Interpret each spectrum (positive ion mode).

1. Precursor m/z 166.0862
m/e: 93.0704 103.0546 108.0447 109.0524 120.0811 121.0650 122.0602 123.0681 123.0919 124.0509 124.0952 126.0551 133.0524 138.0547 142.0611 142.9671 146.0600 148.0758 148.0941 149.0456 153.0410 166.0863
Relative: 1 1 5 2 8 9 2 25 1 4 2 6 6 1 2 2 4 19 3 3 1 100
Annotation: C9H12NO2+; most likely C9H11NO2 as [M+H]+. No structure assigned. (p = 0.85). Elutes at 108 s.
Structure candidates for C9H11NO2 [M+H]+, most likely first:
  Methacetin, COc1ccc(NC(C)=O)cc1: 0.14
  1-(4-hydroxyanilino)propan-2-one, CC(=O)CNc1ccc(O)cc1: 0.04
  none of these: 0.82
Annotated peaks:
  108.0447 C6H6NO+ (C3H6O lost)
  120.0811 C8H10N+ (CH2O2 lost)
  121.0650 C8H9O+ (CH3NO lost)
  122.0602 C7H8NO+ (C2H4O lost)
  123.0681 C7H9NO+•
  126.0551 C6H8NO2+ (C3H4 lost)
  133.0524 C8H7NO+•
  148.0758 C9H10NO+ (H2O lost)
  166.0863 C9H12NO2+ (precursor)

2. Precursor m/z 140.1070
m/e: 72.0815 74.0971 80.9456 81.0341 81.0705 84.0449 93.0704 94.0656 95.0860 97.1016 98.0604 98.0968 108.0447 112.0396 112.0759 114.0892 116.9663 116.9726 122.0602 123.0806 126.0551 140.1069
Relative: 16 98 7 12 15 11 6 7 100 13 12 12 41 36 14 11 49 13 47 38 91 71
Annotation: The ion is C8H14NO+. (p = 0.98). Elutes at 127 s.
Annotated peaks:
  72.0815 C4H10N+ (C4H4O lost)
  74.0971 C4H12N+ (C4H2O lost)
  81.0341 C5H5O+ (C3H9N lost)
  81.0705 C6H9+ (C2H5NO lost)
  84.0449 C4H6NO+ (C4H8 lost)
  93.0704 C7H9+ (CH5NO lost)
  94.0656 C6H8N+ (C2H6O lost)
  95.0860 C7H11+ (CH3NO lost)
  97.1016 C7H13+ (HNCO lost)
  98.0604 C5H8NO+ (C3H6 lost)
  98.0968 C6H12N+ (C2H2O lost)
  112.0759 C6H10NO+ (C2H4 lost)
  123.0806 C8H11O+ (NH3 lost)
  140.1069 C8H14NO+ (precursor)

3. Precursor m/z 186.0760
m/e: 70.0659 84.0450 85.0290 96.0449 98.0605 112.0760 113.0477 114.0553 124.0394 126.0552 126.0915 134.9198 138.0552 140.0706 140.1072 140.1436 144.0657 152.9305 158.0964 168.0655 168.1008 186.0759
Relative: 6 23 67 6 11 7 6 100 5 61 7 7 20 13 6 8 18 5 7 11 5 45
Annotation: The ion is C8H12NO4+. (p = 1.00). Elutes at 35 s.
Annotated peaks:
  70.0659 C4H8N+
  84.0450 C4H6NO+
  85.0290 C4H5O2+
  96.0449 C5H6NO+ (C3H6O3 lost)
  98.0605 C5H8NO+ (C3H4O3 lost)
  112.0760 C6H10NO+ (C2H2O3 lost)
  114.0553 C5H8NO2+ (C3H4O2 lost)
  124.0394 C6H6NO2+ (C2H6O2 lost)
  126.0552 C6H8NO2+ (C2H4O2 lost)
  138.0552 C7H8NO2+ (CH4O2 lost)
  140.0706 C7H10NO2+ (CH2O2 lost)
  144.0657 C6H10NO3+ (C2H2O lost)
  168.0655 C8H10NO3+ (H2O lost)
  186.0759 C8H12NO4+ (precursor)

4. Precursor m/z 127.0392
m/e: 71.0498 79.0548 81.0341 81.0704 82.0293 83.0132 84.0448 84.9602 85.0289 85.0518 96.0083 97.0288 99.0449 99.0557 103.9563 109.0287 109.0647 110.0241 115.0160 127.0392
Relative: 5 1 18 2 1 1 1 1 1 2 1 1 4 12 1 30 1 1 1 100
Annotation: The ion is C6H7O3+. (p = 1.00). Elutes at 122 s.
Annotated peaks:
  71.0498 C4H7O+ (C2O2 lost)
  81.0341 C5H5O+ (CH2O2 lost)
  85.0289 C4H5O2+ (C2H2O lost)
  99.0449 C5H7O2+ (CO lost)
  109.0287 C6H5O2+ (H2O lost)
  127.0392 C6H7O3+ (precursor)

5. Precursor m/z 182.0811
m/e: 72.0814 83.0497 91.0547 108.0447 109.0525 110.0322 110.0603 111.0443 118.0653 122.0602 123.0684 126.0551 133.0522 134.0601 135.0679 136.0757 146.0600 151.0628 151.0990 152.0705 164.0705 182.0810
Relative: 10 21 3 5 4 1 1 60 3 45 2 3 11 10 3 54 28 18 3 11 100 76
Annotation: C9H12NO3+; most likely C9H11NO3 as [M+H]+. No structure assigned. (p = 0.85). Elutes at 104 s.
Annotated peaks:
  83.0497 C5H7O+ (C4H5NO2 lost)
  108.0447 C6H6NO+ (C3H6O2 lost)
  111.0443 C6H7O2+ (C3H5NO lost)
  122.0602 C7H8NO+ (C2H4O2 lost)
  133.0522 C8H7NO+•
  134.0601 C8H8NO+ (CH4O2 lost)
  136.0757 C8H10NO+ (CH2O2 lost)
  146.0600 C9H8NO+ (2 H2O lost)
  151.0628 C8H9NO2+•
  152.0705 C8H10NO2+ (CH2O lost)
  164.0705 C9H10NO2+ (H2O lost)
  182.0810 C9H12NO3+ (precursor)

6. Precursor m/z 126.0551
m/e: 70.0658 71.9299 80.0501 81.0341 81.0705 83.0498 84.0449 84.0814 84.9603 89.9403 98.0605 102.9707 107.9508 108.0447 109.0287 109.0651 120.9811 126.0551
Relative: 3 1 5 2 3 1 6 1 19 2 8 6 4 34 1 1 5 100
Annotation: C6H8NO2+; most likely C6H7NO2 as [M+H]+. No structure assigned. (p = 0.93). Elutes at 128 s.
Structure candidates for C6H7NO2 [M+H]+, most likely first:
  4-aminobenzene-1,3-diol, Nc1ccc(O)cc1O: 0.07
  4-Aminocatechol, Nc1ccc(O)c(O)c1: 0.07
  3-aminobenzene-1,2-diol, Nc1cccc(O)c1O: 0.07
  2-aminobenzene-1,3-diol, Nc1c(O)cccc1O: 0.05
  aminohydroquinone, Nc1cc(O)ccc1O: 0.04
  none of these: 0.70
Annotated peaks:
  70.0658 C4H8N+ (C2O2 lost)
  80.0501 C5H6N+ (CH2O2 lost)
  81.0341 C5H5O+ (CH3NO lost)
  84.0449 C4H6NO+ (C2H2O lost)
  98.0605 C5H8NO+ (CO lost)
  108.0447 C6H6NO+ (H2O lost)
  126.0551 C6H8NO2+ (precursor)

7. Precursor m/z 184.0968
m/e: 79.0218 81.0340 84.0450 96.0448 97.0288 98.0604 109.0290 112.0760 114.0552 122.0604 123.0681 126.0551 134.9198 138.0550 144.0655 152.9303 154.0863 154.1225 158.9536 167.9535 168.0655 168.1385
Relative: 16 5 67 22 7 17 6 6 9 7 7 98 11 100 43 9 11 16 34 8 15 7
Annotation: The ion is C9H14NO3+. (p = 0.99). Elutes at 104 s.
Annotated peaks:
  81.0340 C5H5O+
  84.0450 C4H6NO+
  96.0448 C5H6NO+ (C4H8O2 lost)
  97.0288 C5H5O2+ (C4H9NO lost)
  98.0604 C5H8NO+ (C4H6O2 lost)
  109.0290 C6H5O2+ (C3H9NO lost)
  112.0760 C6H10NO+ (C3H4O2 lost)
  114.0552 C5H8NO2+ (C4H6O lost)
  122.0604 C7H8NO+ (C2H6O2 lost)
  126.0551 C6H8NO2+ (C3H6O lost)
  138.0550 C7H8NO2+ (C2H6O lost)
  144.0655 C6H10NO3+ (C3H4 lost)
  154.0863 C8H12NO2+ (CH2O lost)
  168.0655 C8H10NO3+ (CH4 lost)

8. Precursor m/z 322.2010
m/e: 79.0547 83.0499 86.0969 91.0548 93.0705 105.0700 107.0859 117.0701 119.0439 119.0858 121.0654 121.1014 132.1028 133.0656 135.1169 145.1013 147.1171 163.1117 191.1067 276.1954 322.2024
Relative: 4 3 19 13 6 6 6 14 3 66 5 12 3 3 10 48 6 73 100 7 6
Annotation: Neutral formula C18H27NO4 ([M+H]+); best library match CFA-L-isoleucine, SMILES CCC1C=C(C(=O)NC(C(=O)O)C(C)CC)C2CCC(=O)C2C1. Could also be CCC1CC2C(=O)CCC2C(C(=O)N=C(C(=O)O)C(C)CC)C1. Elutes at 45 s.
Annotated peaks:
  79.0547 C6H7+
  83.0499 C5H7O+
  86.0969 C5H12N+
  91.0548 C7H7+
  93.0705 C7H9+
  105.0700 C8H9+
  107.0859 C8H11+
  117.0701 C9H9+
  119.0858 C9H11+
  121.0654 C8H9O+
  121.1014 C9H13+
  132.1028 C6H14NO2+
  135.1169 C10H15+
  145.1013 C11H13+
  147.1171 C11H15+
  163.1117 C11H15O+
  191.1067 C12H15O2+
  276.1954 C17H26NO2+ (CH2O2 lost)
  322.2024 C18H28NO4+ (precursor)

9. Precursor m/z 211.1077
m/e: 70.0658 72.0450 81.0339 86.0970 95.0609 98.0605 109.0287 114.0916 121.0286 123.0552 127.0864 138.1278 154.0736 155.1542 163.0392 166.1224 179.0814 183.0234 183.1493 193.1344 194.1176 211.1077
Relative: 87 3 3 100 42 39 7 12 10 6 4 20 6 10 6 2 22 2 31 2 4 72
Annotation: C10H15N2O3+; most likely C10H14N2O3 as [M+H]+. No structure assigned. (p = 0.93). Elutes at 63 s.
Structure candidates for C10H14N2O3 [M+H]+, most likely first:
  Cyclic-Pro-hyp, O=C1C2CC(O)CN2C(=O)C2CCCN12: 0.18
  none of these: 0.82
Annotated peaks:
  70.0658 C4H8N+
  86.0970 C5H12N+
  95.0609 C5H7N2+
  98.0605 C5H8NO+
  109.0287 C6H5O2+
  114.0916 C6H12NO+ (C4H3NO2 lost)
  121.0286 C7H5O2+ (C3H10N2O lost)
  123.0552 C6H7N2O+ (C4H8O2 lost)
  127.0864 C6H11N2O+ (C4H4O2 lost)
  179.0814 C9H11N2O2+ (CH4O lost)
  211.1077 C10H15N2O3+ (precursor)

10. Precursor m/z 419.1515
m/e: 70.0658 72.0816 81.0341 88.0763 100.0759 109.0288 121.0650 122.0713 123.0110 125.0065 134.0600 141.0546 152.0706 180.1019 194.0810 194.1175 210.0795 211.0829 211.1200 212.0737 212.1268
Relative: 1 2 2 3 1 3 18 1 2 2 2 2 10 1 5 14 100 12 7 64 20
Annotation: The ion is C14H31N2O8S2+. (p = 0.97). Elutes at 77 s.
Annotated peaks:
  121.0650 C8H9O+
  152.0706 C8H10NO2+
  194.0810 C10H12NO3+
  194.1175 C11H16NO2+
  210.0795 C7H16NO4S+
  212.0737 C10H14NO2S+

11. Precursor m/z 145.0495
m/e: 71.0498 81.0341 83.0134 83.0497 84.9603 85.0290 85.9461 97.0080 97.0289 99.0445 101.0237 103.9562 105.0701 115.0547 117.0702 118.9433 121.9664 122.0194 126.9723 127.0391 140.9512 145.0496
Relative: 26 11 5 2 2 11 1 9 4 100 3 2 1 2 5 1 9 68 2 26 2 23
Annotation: The ion is C6H9O4+. (p = 1.00). Elutes at 33 s.
Annotated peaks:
  71.0498 C4H7O+ (C2H2O3 lost)
  81.0341 C5H5O+ (CH2O2 + H2O lost)
  83.0134 C4H3O2+ (C2H6O2 lost)
  85.0290 C4H5O2+ (C2H4O2 lost)
  99.0445 C5H7O2+ (CH2O2 lost)
  127.0391 C6H7O3+ (H2O lost)
  145.0496 C6H9O4+ (precursor)

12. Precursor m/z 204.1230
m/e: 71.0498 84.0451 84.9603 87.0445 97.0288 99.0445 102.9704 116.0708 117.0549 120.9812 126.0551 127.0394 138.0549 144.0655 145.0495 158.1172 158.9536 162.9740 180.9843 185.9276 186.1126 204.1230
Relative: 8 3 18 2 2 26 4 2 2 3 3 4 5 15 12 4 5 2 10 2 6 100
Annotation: The ion is C9H18NO4+. (p = 0.99). Elutes at 97 s.
Annotated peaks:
  71.0498 C4H7O+
  84.0451 C4H6NO+
  87.0445 C4H7O2+
  97.0288 C5H5O2+
  99.0445 C5H7O2+
  116.0708 C5H10NO2+ (C4H8O2 lost)
  117.0549 C5H9O3+ (C4H9NO lost)
  126.0551 C6H8NO2+ (C3H10O2 lost)
  127.0394 C6H7O3+ (C3H11NO lost)
  138.0549 C7H8NO2+ (C2H10O2 lost)
  144.0655 C6H10NO3+ (C3H8O lost)
  145.0495 C6H9O4+ (C3H9N lost)
  158.1172 C8H16NO2+ (CH2O2 lost)
  186.1126 C9H16NO3+ (H2O lost)
  204.1230 C9H18NO4+ (precursor)

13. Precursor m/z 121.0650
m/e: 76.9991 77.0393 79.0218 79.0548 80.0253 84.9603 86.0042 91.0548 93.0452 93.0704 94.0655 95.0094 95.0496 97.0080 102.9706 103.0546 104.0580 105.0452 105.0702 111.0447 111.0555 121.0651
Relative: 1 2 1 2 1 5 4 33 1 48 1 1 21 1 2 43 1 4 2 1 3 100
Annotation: The ion is C8H9O+. (p = 1.00). Elutes at 125 s.
Annotated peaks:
  91.0548 C7H7+ (CH2O lost)
  93.0704 C7H9+ (CO lost)
  95.0496 C6H7O+ (C2H2 lost)
  103.0546 C8H7+ (H2O lost)
  121.0651 C8H9O+ (precursor)

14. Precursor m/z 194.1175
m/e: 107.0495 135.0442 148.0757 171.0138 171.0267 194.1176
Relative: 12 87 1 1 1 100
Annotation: The ion is C11H16NO2+. (p = 1.00). Elutes at 42 s.
Annotated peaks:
  107.0495 C7H7O+ (C4H9NO lost)
  135.0442 C8H7O2+ (C3H9N lost)
  194.1176 C11H16NO2+ (precursor)

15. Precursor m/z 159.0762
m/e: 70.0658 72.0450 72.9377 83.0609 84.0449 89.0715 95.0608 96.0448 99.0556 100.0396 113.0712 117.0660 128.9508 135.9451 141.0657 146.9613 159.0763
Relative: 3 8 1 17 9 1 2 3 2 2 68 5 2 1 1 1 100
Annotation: 5-hydroxyectoine, C6H10N2O3, [M+H]+, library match (level 2). SMILES CC1=NC(C(=O)O)C(O)CN1. Elutes at 66 s.
Annotated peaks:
  72.0450 C3H6NO+ (C3H5NO2 lost)
  83.0609 C4H7N2+ (C2H4O3 lost)
  84.0449 C4H6NO+ (C2H5NO2 lost)
  89.0715 C3H9N2O+ (C3H2O2 lost)
  95.0608 C5H7N2+ (CH2O2 + H2O lost)
  96.0448 C5H6NO+ (CH5NO2 lost)
  99.0556 C4H7N2O+ (C2H4O2 lost)
  100.0396 C4H6NO2+ (C2H5NO lost)
  113.0712 C5H9N2O+ (CH2O2 lost)
  117.0660 C4H9N2O2+ (C2H2O lost)
  141.0657 C6H9N2O2+ (H2O lost)
  159.0763 C6H11N2O3+ (precursor)

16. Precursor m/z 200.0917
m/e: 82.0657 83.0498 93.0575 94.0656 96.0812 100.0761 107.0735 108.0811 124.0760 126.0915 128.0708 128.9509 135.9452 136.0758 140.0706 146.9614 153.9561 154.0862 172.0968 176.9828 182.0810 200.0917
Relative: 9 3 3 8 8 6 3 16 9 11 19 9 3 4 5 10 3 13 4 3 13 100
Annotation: The ion is C9H14NO4+. (p = 0.95). Elutes at 57 s.
Annotated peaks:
  82.0657 C5H8N+
  83.0498 C5H7O+
  93.0575 C6H7N+•
  94.0656 C6H8N+
  96.0812 C6H10N+
  100.0761 C5H10NO+
  107.0735 C7H9N+•
  108.0811 C7H10N+ (C2H4O4 lost)
  124.0760 C7H10NO+ (C2H4O3 lost)
  126.0915 C7H12NO+ (C2H2O3 lost)
  128.0708 C6H10NO2+ (C3H4O2 lost)
  136.0758 C8H10NO+ (CH2O2 + H2O lost)
  140.0706 C7H10NO2+ (C2H4O2 lost)
  154.0862 C8H12NO2+ (CH2O2 lost)
  172.0968 C8H14NO3+ (CO lost)
  182.0810 C9H12NO3+ (H2O lost)
  200.0917 C9H14NO4+ (precursor)

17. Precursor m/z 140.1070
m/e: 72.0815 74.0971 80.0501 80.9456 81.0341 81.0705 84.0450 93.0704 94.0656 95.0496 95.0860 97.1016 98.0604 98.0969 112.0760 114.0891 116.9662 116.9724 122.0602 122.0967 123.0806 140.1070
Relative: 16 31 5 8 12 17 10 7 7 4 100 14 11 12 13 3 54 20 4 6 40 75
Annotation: The ion is C8H14NO+. (p = 0.98). Elutes at 39 s.
Annotated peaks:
  72.0815 C4H10N+ (C4H4O lost)
  74.0971 C4H12N+ (C4H2O lost)
  80.0501 C5H6N+ (C3H8O lost)
  81.0341 C5H5O+ (C3H9N lost)
  81.0705 C6H9+ (C2H5NO lost)
  84.0450 C4H6NO+ (C4H8 lost)
  93.0704 C7H9+ (CH5NO lost)
  94.0656 C6H8N+ (C2H6O lost)
  95.0496 C6H7O+ (C2H7N lost)
  95.0860 C7H11+ (CH3NO lost)
  97.1016 C7H13+ (HNCO lost)
  98.0604 C5H8NO+ (C3H6 lost)
  98.0969 C6H12N+ (C2H2O lost)
  112.0760 C6H10NO+ (C2H4 lost)
  122.0967 C8H12N+ (H2O lost)
  123.0806 C8H11O+ (NH3 lost)
  140.1070 C8H14NO+ (precursor)

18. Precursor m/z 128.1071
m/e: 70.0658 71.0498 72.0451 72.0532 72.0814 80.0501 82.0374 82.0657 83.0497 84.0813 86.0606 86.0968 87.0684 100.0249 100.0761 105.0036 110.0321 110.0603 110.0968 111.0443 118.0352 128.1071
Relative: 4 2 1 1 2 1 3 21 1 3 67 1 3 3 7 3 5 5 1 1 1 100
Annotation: The ion is C7H14NO+. (p = 0.95). Elutes at 40 s.
Annotated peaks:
  70.0658 C4H8N+ (C3H6O lost)
  82.0657 C5H8N+ (C2H6O lost)
  84.0813 C5H10N+ (C2H4O lost)
  86.0606 C4H8NO+ (C3H6 lost)
  100.0761 C5H10NO+ (C2H4 lost)
  128.1071 C7H14NO+ (precursor)

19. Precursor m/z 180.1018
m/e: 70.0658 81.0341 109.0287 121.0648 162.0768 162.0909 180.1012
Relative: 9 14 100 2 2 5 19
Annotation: The ion is C10H14NO2+. (p = 1.00). Elutes at 105 s.
Annotated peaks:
  70.0658 C4H8N+
  81.0341 C5H5O+ (C5H9NO lost)
  109.0287 C6H5O2+ (C4H9N lost)
  162.0909 C10H12NO+ (H2O lost)
  180.1012 C10H14NO2+ (precursor)

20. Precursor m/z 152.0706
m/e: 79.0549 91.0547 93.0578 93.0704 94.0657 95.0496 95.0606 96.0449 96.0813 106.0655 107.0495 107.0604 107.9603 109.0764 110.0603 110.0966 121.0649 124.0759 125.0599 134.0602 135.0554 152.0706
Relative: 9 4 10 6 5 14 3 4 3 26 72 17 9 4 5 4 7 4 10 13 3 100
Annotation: C8H10NO2+; most likely C8H9NO2 as [M+H]+. No structure assigned. (p = 0.84). Elutes at 63 s.
Annotated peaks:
  79.0549 C6H7+ (C2H3NO2 lost)
  91.0547 C7H7+ (CH3NO2 lost)
  93.0578 C6H7N+•
  93.0704 C7H9+ (CHNO2 lost)
  94.0657 C6H8N+ (C2H2O2 lost)
  95.0496 C6H7O+ (C2H3NO lost)
  96.0449 C5H6NO+ (C3H4O lost)
  96.0813 C6H10N+ (C2O2 lost)
  106.0655 C7H8N+ (CH2O2 lost)
  107.0495 C7H7O+ (CH3NO lost)
  110.0603 C6H8NO+ (C2H2O lost)
  124.0759 C7H10NO+ (CO lost)
  125.0599 C7H9O2+ (HCN lost)
  134.0602 C8H8NO+ (H2O lost)
  152.0706 C8H10NO2+ (precursor)

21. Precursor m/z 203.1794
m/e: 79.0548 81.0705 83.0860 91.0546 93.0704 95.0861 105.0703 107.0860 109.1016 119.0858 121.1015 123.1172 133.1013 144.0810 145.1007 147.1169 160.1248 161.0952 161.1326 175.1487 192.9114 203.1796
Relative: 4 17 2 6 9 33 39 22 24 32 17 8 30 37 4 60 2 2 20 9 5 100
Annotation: The ion is C15H23+. (p = 1.00). Elutes at 41 s.
Annotated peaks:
  79.0548 C6H7+
  81.0705 C6H9+
  83.0860 C6H11+
  91.0546 C7H7+
  93.0704 C7H9+
  95.0861 C7H11+
  105.0703 C8H9+ (C7H14 lost)
  107.0860 C8H11+ (C7H12 lost)
  109.1016 C8H13+ (C7H10 lost)
  119.0858 C9H11+ (C6H12 lost)
  121.1015 C9H13+ (C6H10 lost)
  123.1172 C9H15+ (C6H8 lost)
  133.1013 C10H13+ (C5H10 lost)
  145.1007 C11H13+ (C4H10 lost)
  147.1169 C11H15+ (C4H8 lost)
  161.1326 C12H17+ (C3H6 lost)
  175.1487 C13H19+ (C2H4 lost)
  203.1796 C15H23+ (precursor)

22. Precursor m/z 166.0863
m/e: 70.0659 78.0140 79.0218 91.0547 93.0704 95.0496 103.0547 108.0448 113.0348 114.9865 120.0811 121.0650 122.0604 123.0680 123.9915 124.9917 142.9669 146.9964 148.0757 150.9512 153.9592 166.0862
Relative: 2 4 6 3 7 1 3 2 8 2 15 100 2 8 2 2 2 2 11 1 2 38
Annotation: C9H12NO2+; most likely C9H11NO2 as [M+H]+. No structure assigned. (p = 0.73). Elutes at 83 s.
Annotated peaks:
  93.0704 C7H9+ (C2H3NO2 lost)
  120.0811 C8H10N+ (CH2O2 lost)
  121.0650 C8H9O+ (CH3NO lost)
  148.0757 C9H10NO+ (H2O lost)
  166.0862 C9H12NO2+ (precursor)

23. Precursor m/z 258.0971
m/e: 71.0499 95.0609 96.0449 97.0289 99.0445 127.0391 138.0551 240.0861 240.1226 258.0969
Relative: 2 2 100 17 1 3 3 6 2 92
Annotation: Best ion formula, uncertain: C11H16NO6+. (p = 0.67). Elutes at 60 s.
Annotated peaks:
  96.0449 C5H6NO+
  97.0289 C5H5O2+
  240.0861 C11H14NO5+ (H2O lost)
  258.0969 C11H16NO6+ (precursor)

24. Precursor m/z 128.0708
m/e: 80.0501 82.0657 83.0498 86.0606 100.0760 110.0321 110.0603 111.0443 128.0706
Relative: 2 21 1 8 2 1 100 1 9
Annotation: The ion is C6H10NO2+. (p = 1.00). Elutes at 123 s.
Annotated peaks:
  82.0657 C5H8N+ (CH2O2 lost)
  86.0606 C4H8NO+ (C2H2O lost)
  110.0603 C6H8NO+ (H2O lost)
  128.0706 C6H10NO2+ (precursor)

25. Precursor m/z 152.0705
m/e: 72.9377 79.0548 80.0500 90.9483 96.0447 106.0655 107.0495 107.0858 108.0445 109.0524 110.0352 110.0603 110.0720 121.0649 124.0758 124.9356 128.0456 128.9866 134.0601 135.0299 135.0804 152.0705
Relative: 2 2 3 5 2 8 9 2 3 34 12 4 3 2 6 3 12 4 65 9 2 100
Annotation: C8H10NO2+; most likely C8H9NO2 as [M+H]+. No structure assigned. (p = 0.82). Elutes at 94 s.
Structure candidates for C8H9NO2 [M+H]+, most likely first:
  2-(4-hydroxyanilino)acetaldehyde, O=CCNc1ccc(O)cc1: 0.09
  2-(2-hydroxyanilino)acetaldehyde, O=CCNc1ccccc1O: 0.05
  none of these: 0.86
Annotated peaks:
  106.0655 C7H8N+ (CH2O2 lost)
  107.0495 C7H7O+ (CH3NO lost)
  108.0445 C6H6NO+ (C2H4O lost)
  109.0524 C6H7NO+•
  110.0603 C6H8NO+ (C2H2O lost)
  124.0758 C7H10NO+ (CO lost)
  134.0601 C8H8NO+ (H2O lost)
  152.0705 C8H10NO2+ (precursor)

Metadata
Acquired on: Q Exactive
Extract: methanol
Run type: medium control
Medium: YMS
Data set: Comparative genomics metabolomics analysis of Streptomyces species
